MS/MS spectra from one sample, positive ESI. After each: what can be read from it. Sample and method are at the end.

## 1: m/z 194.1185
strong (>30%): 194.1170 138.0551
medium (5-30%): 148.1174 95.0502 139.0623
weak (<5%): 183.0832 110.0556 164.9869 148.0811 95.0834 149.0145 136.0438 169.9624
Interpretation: The ion is C11H16NO2+. May be an in-source fragment. It comes off at 4.8 min.
Annotated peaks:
- 95.0502 C6H7O+ (C5H9NO lost)
- 138.0551 C7H8NO2+ (C4H8 lost)
- 194.1170 C11H16NO2+ (precursor)

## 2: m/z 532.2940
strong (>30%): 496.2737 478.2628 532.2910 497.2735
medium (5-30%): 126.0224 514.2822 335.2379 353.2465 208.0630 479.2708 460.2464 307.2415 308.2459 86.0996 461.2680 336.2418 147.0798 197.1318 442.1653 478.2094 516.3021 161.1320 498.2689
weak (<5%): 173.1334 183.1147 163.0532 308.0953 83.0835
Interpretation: C26H46NO8S+; most likely C26H45NO8S as [M+H]+. No structure assigned. Class: Steroids and steroid derivatives. It comes off at 4.7 min.
Annotated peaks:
- 126.0224 C2H8NO3S+
- 147.0798 C10H11O+
- 161.1320 C12H17+
- 173.1334 C13H17+
- 197.1318 C15H17+
- 208.0630 C7H14NO4S+
- 307.2415 C23H31+
- 308.2459 C15H34NO5+
- 335.2379 C24H31O+
- 353.2465 C24H33O2+
- 478.2628 C26H40NO5S+ (3 H2O lost)
- 479.2708 C23H43O8S+ (C3H3N lost)
- 496.2737 C26H42NO6S+ (2 H2O lost)
- 514.2822 C26H44NO7S+ (H2O lost)
- 532.2910 C26H46NO8S+ (precursor)

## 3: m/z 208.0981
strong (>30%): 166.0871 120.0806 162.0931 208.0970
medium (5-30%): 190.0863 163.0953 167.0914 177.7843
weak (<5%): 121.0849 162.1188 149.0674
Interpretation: C11H13NO3, seen as [M+H]+. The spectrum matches N-acetylphenylalanine, CC(=O)NC(Cc1ccccc1)C(=O)O (MSI level 2). (Carboxylic acids and derivatives). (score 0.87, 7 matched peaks). It comes off at 4.0 min.
Annotated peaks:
- 120.0806 C8H10N+ phenylalanine immonium
- 166.0871 C9H12NO2+ (C2H2O lost)
- 190.0863 C11H12NO2+ (H2O lost)
- 208.0970 C11H14NO3+ (precursor)

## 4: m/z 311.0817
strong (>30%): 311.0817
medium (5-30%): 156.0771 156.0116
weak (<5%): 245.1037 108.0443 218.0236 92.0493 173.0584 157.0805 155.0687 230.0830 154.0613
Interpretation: Level 2: Sulfadimethoxine | C12H14N4O4S | [M+H]+ | COc1cc(NS(=O)(=O)c2ccc(N)cc2)nc(OC)n1 The spectrum does not separate it from Sulfadoxine (COc1ncnc(NS(=O)(=O)c2ccc(N)cc2)c1OC). Compound class: Benzenoids > Benzene and substituted derivatives. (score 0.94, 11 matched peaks). It comes off at 4.8 min.
Annotated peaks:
- 92.0493 C6H6N+
- 108.0443 C6H6NO+
- 154.0613 C6H8N3O2+
- 156.0116 C6H6NO2S+
- 156.0771 C6H10N3O2+
- 218.0236 C6H8N3O4S+ (C6H7N lost)
- 245.1037 C12H13N4O2+ (H2O2S lost)
- 311.0817 C12H15N4O4S+ (precursor)

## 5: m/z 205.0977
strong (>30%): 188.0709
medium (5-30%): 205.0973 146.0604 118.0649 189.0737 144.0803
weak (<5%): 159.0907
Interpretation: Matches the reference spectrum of Tryptophan. Formula C11H12N2O2, ion [M+H]+, structure NC(Cc1c[nH]c2ccccc12)C(=O)O. The spectrum does not separate it from O=C(O)CNCc1c[nH]c2ccccc12. (Organoheterocyclic compounds / Indoles and derivatives). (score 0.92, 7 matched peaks). It comes off at 1.8 min.
Annotated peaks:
- 118.0649 C8H8N+ (C3H5NO2 lost)
- 144.0803 C10H10N+ (CH3NO2 lost)
- 146.0604 C9H8NO+ (C2H5NO lost)
- 188.0709 C11H10NO2+ (NH3 lost)
- 205.0973 C11H13N2O2+ (precursor)

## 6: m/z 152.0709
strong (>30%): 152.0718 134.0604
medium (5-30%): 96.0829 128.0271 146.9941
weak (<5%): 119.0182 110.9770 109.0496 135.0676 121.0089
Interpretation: C8H10NO2+; most likely C8H9NO2 as [M+H]+. No structure assigned. It comes off at 3.7 min.
Annotated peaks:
- 134.0604 C8H8NO+ (H2O lost)
- 152.0718 C8H10NO2+ (precursor)

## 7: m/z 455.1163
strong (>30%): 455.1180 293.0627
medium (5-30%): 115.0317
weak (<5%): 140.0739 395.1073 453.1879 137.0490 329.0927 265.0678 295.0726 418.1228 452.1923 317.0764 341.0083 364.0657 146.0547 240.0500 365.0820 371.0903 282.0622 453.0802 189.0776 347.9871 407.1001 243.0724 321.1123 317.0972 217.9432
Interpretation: The ion is C18H24NaO12+. Another ion of the same compound would help confirm this. It comes off at 1.8 min.
Annotated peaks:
- 189.0776 C8H13O5+
- 243.0724 C7H15O9+
- 265.0678 C11H14NaO6+
- 293.0627 C12H14NaO7+
- 455.1180 C18H24NaO12+ (precursor)

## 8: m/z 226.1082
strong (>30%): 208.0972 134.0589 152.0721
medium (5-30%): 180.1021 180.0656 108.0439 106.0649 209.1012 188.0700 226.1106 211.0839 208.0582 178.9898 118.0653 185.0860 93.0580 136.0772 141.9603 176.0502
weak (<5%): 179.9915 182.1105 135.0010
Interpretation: C11H16NO4+; most likely C11H15NO4 as [M+H]+. No structure assigned. It comes off at 4.2 min.
Structure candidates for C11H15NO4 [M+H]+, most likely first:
- CCOC(=O)C(C)n1c(C=O)ccc1CO (in silico) (0.15)
- other (0.85)
Annotated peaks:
- 106.0649 C7H8N+
- 108.0439 C6H6NO+
- 118.0653 C8H8N+
- 136.0772 C8H10NO+ (C3H6O3 lost)
- 152.0721 C8H10NO2+ (C3H6O2 lost)
- 180.0656 C9H10NO3+ (C2H6O lost)
- 180.1021 C10H14NO2+ (CH2O2 lost)
- 208.0972 C11H14NO3+ (H2O lost)

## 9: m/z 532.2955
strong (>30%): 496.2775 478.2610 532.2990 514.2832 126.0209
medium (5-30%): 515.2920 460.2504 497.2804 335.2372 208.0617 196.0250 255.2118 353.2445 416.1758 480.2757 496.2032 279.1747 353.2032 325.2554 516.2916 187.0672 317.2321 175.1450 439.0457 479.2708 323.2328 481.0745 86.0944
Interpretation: C26H46NO8S+; most likely C26H45NO8S as [M+H]+. No structure assigned. Class: Steroids and steroid derivatives. It comes off at 4.7 min.
Annotated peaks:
- 126.0209 C2H8NO3S+
- 196.0250 C8H6NO5+
- 208.0617 C10H10NO4+
- 255.2118 C19H27+
- 279.1747 C20H23O+
- 335.2372 C24H31O+
- 416.1758 C19H30NO7S+
- 478.2610 C26H40NO5S+ (3 H2O lost)
- 496.2775 C26H42NO6S+ (2 H2O lost)
- 514.2832 C26H44NO7S+ (H2O lost)
- 532.2990 C26H46NO8S+ (precursor)

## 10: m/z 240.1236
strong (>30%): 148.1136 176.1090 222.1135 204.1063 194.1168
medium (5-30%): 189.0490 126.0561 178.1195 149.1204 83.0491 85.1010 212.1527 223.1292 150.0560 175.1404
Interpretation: C12H18NO4+; most likely C12H17NO4 as [M+H]+. No structure assigned. It comes off at 4.7 min.
Annotated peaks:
- 83.0491 C5H7O+
- 85.1010 C6H13+
- 126.0561 C6H8NO2+
- 148.1136 C10H14N+ (C2H4O4 lost)
- 150.0560 C8H8NO2+ (C4H10O2 lost)
- 194.1168 C11H16NO2+ (CH2O2 lost)
- 222.1135 C12H16NO3+ (H2O lost)

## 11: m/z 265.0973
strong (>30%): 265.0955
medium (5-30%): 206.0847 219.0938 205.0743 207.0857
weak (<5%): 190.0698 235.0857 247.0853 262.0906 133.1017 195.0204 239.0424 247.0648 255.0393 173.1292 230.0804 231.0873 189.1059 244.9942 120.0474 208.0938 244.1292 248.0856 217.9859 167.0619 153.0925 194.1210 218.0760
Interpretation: C16H13N2O2+; most likely C16H12N2O2 as [M+H]+. No structure assigned. It comes off at 4.4 min.
Structure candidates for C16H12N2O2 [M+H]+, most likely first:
- Perlolyrine, OCc1ccc(-c2nccc3c2[nH]c2ccccc23)o1 (0.47)
- OCc1ccc(-c2nccc3[nH]c4ccccc4c23)o1 (0.10)
- [2-(9H-pyrido[3,4-b]indol-1-yl)furan-3-yl]methanol, OCc1ccoc1-c1nccc2c1[nH]c1ccccc12 (0.05)
- other (0.38)
Annotated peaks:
- 167.0619 C11H7N2+ (C5H6O2 lost)
- 219.0938 C15H11N2+ (CH2O2 lost)
- 235.0857 C15H11N2O+ (CH2O lost)
- 247.0853 C16H11N2O+ (H2O lost)
- 265.0955 C16H13N2O2+ (precursor)

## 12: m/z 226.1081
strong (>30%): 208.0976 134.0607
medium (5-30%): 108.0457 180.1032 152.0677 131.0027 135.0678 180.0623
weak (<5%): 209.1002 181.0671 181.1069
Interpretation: C11H16NO4+; most likely C11H15NO4 as [M+H]+. No structure assigned. It comes off at 4.2 min.
Structure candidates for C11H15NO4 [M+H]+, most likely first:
- CCOC(=O)C(C)n1c(C=O)ccc1CO (in silico) (0.15)
- other (0.85)
Annotated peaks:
- 108.0457 C6H6NO+
- 134.0607 C8H8NO+ (C3H8O3 lost)
- 180.1032 C10H14NO2+ (CH2O2 lost)
- 208.0976 C11H14NO3+ (H2O lost)

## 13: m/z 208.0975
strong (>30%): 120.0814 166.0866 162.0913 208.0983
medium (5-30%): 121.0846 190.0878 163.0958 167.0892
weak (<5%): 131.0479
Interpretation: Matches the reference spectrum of N-acetylphenylalanine. Formula C11H13NO3, ion [M+H]+, structure CC(=O)NC(Cc1ccccc1)C(=O)O. (Organic acids and derivatives > Carboxylic acids and derivatives). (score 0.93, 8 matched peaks). It comes off at 4.0 min.
Annotated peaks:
- 120.0814 C8H10N+ phenylalanine immonium
- 162.0913 C10H12NO+ (CH2O2 lost)
- 166.0866 C9H12NO2+ (C2H2O lost)
- 190.0878 C11H12NO2+ (H2O lost)
- 208.0983 C11H14NO3+ (precursor)

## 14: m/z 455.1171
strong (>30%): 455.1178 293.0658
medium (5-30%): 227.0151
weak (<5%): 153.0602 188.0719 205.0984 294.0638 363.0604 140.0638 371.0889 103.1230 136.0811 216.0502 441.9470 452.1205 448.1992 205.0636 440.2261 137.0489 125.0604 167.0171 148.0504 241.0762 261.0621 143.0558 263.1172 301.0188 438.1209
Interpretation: The ion is C18H24NaO12+. Another ion of the same compound would help confirm this. It comes off at 1.9 min.
Annotated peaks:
- 125.0604 C7H9O2+
- 261.0621 C10H13O8+
- 455.1178 C18H24NaO12+ (precursor)

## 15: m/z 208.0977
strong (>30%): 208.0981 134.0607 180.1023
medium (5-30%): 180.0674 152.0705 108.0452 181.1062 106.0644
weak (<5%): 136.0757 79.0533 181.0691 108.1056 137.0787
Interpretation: The ion is C11H14NO3+. It comes off at 4.2 min.
Annotated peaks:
- 79.0533 C6H7+
- 106.0644 C7H8N+
- 108.0452 C6H6NO+
- 134.0607 C8H8NO+ (C3H6O2 lost)
- 136.0757 C8H10NO+ (C3H4O2 lost)
- 152.0705 C8H10NO2+ (C3H4O lost)
- 180.0674 C9H10NO3+ (C2H4 lost)
- 180.1023 C10H14NO2+ (CO lost)
- 208.0981 C11H14NO3+ (precursor)

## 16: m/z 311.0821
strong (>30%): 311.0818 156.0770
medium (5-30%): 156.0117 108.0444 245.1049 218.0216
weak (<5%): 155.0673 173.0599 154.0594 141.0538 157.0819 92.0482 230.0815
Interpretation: [M+H]+ of C12H14N4O4S: Sulfadimethoxine, COc1cc(NS(=O)(=O)c2ccc(N)cc2)nc(OC)n1, or an isomer much like it. Class: Benzene and substituted derivatives. It comes off at 4.8 min.
Structure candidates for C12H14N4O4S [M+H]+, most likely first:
- Sulfadimethoxine, COc1cc(NS(=O)(=O)c2ccc(N)cc2)nc(OC)n1 (0.39)
- sulphamoprine, COc1cc(OC)nc(NS(=O)(=O)c2ccc(N)cc2)n1 (0.09)
- Sulfadoxine, COc1ncnc(NS(=O)(=O)c2ccc(N)cc2)c1OC (0.05)
- other (0.47)
Annotated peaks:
- 108.0444 C6H6NO+
- 156.0117 C6H6NO2S+
- 156.0770 C6H10N3O2+
- 245.1049 C12H13N4O2+ (H2O2S lost)
- 311.0818 C12H15N4O4S+ (precursor)

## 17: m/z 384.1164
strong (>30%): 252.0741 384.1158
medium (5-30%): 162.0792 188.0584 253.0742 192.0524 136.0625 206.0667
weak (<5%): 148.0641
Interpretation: [M+H]+ of S-N6-succinyladenosine (C14H17N5O8); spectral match. O=C(O)CC(Nc1ncnc2c1ncn2C1OC(CO)C(O)C1O)C(=O)O. Compound class: Nucleosides, nucleotides, and analogues > Purine nucleosides. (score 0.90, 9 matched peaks). It comes off at 2.0 min.
Annotated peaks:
- 136.0625 C5H6N5+ protonated adenine
- 192.0524 C7H6N5O2+
- 252.0741 C9H10N5O4+ (*n1cnc2c(NC(CC(=O)O)C(=O)O)ncnc21)
- 253.0742 C13H9N4O2+
- 384.1158 C14H18N5O8+ (precursor)

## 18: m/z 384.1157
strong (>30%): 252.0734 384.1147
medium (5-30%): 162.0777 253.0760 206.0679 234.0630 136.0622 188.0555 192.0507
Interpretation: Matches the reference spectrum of S-N6-succinyladenosine. Formula C14H17N5O8, ion [M+H]+, structure O=C(O)CC(Nc1ncnc2c1ncn2C1OC(CO)C(O)C1O)C(=O)O. (Nucleosides, nucleotides, and analogues / Purine nucleosides). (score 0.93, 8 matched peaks). It comes off at 2.0 min.
Annotated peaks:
- 136.0622 C5H6N5+ protonated adenine
- 188.0555 C7H10NO5+
- 252.0734 C9H10N5O4+ (*n1cnc2c(NC(CC(=O)O)C(=O)O)ncnc21)
- 384.1147 C14H18N5O8+ (precursor)

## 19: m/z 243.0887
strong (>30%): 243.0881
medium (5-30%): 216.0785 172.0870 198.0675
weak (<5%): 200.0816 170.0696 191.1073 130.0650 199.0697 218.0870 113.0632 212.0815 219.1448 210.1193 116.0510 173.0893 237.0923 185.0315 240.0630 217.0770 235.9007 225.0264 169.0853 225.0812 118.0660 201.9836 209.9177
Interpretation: [M+H]+ of C12H10N4O2. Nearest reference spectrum lumichrome, Cc1cc2nc3[nH]c(=O)[nH]c(=O)c3nc2cc1C; the fit is partial, so an isomer is as likely. Compound class: Pteridines and derivatives. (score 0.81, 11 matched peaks). It comes off at 4.4 min.
Annotated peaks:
- 118.0660 C8H8N+
- 130.0650 C9H8N+
- 172.0870 C10H10N3+ (C2HNO2 lost)
- 198.0675 C11H8N3O+ (CH3NO lost)
- 200.0816 C11H10N3O+ (HNCO lost)
- 216.0785 C11H10N3O2+ (HCN lost)
- 243.0881 C12H11N4O2+ (precursor)

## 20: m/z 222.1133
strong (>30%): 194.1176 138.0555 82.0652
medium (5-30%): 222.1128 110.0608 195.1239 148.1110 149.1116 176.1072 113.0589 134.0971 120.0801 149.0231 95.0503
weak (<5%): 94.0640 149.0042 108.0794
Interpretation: The ion is C12H16NO3+. It comes off at 4.8 min.
Annotated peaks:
- 82.0652 C5H8N+
- 94.0640 C6H8N+
- 95.0503 C6H7O+
- 110.0608 C6H8NO+
- 113.0589 C6H9O2+
- 120.0801 C8H10N+
- 134.0971 C9H12N+ (C3H4O3 lost)
- 138.0555 C7H8NO2+ (C5H8O lost)
- 149.0231 C8H5O3+ (C4H11N lost)
- 176.1072 C11H14NO+ (CH2O2 lost)
- 194.1176 C11H16NO2+ (CO lost)
- 222.1128 C12H16NO3+ (precursor)

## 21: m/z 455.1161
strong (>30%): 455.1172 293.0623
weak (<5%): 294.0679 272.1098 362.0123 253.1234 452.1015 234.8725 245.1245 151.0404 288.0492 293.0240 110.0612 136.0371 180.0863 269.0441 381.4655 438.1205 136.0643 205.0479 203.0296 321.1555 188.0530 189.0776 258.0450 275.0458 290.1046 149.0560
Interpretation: The ion is C18H24NaO12+. Another ion of the same compound would help confirm this. It comes off at 1.8 min.
Annotated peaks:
- 151.0404 C8H7O3+
- 189.0776 C8H13O5+
- 205.0479 C9H10NaO4+
- 269.0441 C15H9O5+
- 293.0623 C12H14NaO7+
- 455.1172 C18H24NaO12+ (precursor)

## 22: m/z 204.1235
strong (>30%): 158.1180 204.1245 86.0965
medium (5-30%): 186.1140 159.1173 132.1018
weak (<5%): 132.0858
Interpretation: The ion is C9H18NO4+. Class: Carboxylic acids and derivatives. It comes off at 4.0 min.
Annotated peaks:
- 86.0965 C5H12N+
- 132.1018 C6H14NO2+ (C3H4O2 lost)
- 158.1180 C8H16NO2+ (CH2O2 lost)
- 186.1140 C9H16NO3+ (H2O lost)
- 204.1245 C9H18NO4+ (precursor)

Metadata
Source: Mus musculus
MS platform: Bruker impact HD (Q-TOF)
Preparation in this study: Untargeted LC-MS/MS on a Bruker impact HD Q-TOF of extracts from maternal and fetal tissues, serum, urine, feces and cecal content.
Run details: material: maternal liver; time: embryonic day 17.5
Project: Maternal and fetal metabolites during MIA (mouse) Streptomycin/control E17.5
